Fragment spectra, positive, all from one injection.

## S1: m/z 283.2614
peaks = [(83.083, 369), (85.099, 355, "C6H13+"), (95.083, 227, "C7H11+"), (97.062, 211), (97.099, 307, "C7H13+"), (109.101, 145, "C8H13+"), (111.078, 127, "C7H11O+"), (111.115, 191, "C8H15+"), (115.072, 170), (121.100, 211, "C9H13+"), (125.093, 346, "C8H13O+"), (129.089, 162, "C7H13O2+"), (135.115, 309, "C10H15+"), (139.110, 347, "C9H15O+"), (149.130, 397, "C11H17+"), (153.125, 360, "C10H17O+"), (157.122, 155, "C9H17O2+"), (163.145, 303), (167.141, 230, "C11H19O+"), (177.162, 189), (181.158, 235, "C12H21O+"), (191.178, 132), (209.190, 177, "C14H25O+ loss of C4H10O"), (247.239, 818, "C18H31+ loss of 2 H2O"), (248.245, 175), (265.251, 999, "C18H33O+ loss of H2O"), (266.254, 213), (283.262, 248, "C18H35O2+ precursor")]
Composition C18H35O2+; not identified further. RT 6.4 min.

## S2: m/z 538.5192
peaks = [(252.268, 155, "C17H34N+"), (253.271, 32), (264.267, 999, "C18H34N+"), (265.269, 216), (266.275, 20), (282.278, 136, "C18H36NO+"), (283.279, 26), (502.499, 115), (503.506, 43), (520.511, 606), (521.511, 242), (522.512, 43)]
Fragments are those of a ceramide. Mass fits Cer 18:1;O2/16:0, C34H67NO3, as [M+H]+. RT 9.9 min.

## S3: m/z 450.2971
peaks = [(84.080, 7), (89.058, 7), (98.983, 7), (136.013, 8), (142.026, 15, "C2H9NO4P+"), (155.009, 25, "C3H8O5P+"), (173.018, 39, "C3H10O6P+"), (177.112, 6), (198.056, 7), (216.065, 8), (278.239, 10), (278.282, 301, "C19H36N+"), (279.285, 59), (282.281, 13), (296.294, 100, "C19H38NO+"), (297.301, 22), (313.272, 135, "C19H37O3+"), (376.256, 26, "C19H39NO4P+ loss of C3H6O2"), (377.261, 11), (393.235, 9), (407.254, 7), (419.173, 8), (432.288, 63, "C22H43NO5P+ loss of H2O"), (433.293, 14), (436.281, 23, "C21H43NO6P+ loss of CH2"), (450.296, 999, "C22H45NO6P+ precursor")]
Composition C22H45NO6P+; not identified further. Likely class: Glycerophospholipids. RT 5.8 min.

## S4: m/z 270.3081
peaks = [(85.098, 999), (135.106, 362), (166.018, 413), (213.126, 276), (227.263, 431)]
Unknown. RT 9.4 min.

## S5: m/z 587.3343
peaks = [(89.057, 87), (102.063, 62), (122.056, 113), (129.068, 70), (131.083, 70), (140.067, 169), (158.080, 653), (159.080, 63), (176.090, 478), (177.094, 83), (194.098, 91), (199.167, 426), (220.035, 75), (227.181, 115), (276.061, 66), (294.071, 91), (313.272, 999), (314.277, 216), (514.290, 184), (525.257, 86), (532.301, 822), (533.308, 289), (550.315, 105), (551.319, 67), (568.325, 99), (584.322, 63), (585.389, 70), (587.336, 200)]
Unknown. RT 5.7 min.

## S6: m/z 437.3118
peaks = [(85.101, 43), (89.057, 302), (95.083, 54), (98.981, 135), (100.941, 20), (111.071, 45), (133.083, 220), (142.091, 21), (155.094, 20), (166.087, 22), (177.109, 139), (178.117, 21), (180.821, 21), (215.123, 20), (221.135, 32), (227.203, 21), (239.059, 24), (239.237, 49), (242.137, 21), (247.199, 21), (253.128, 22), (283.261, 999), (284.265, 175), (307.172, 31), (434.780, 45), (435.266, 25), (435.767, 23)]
Not annotated. RT 7.4 min.

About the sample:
Organism or sample type: Homo sapiens
Mass spectrometer: maXis
Study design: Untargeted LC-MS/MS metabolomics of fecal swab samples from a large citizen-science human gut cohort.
Material: feces
Clinical group: unhealthy (not otherwise specified)
Extract: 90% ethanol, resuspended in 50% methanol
Title: AmericanGut3K dataset
MassIVE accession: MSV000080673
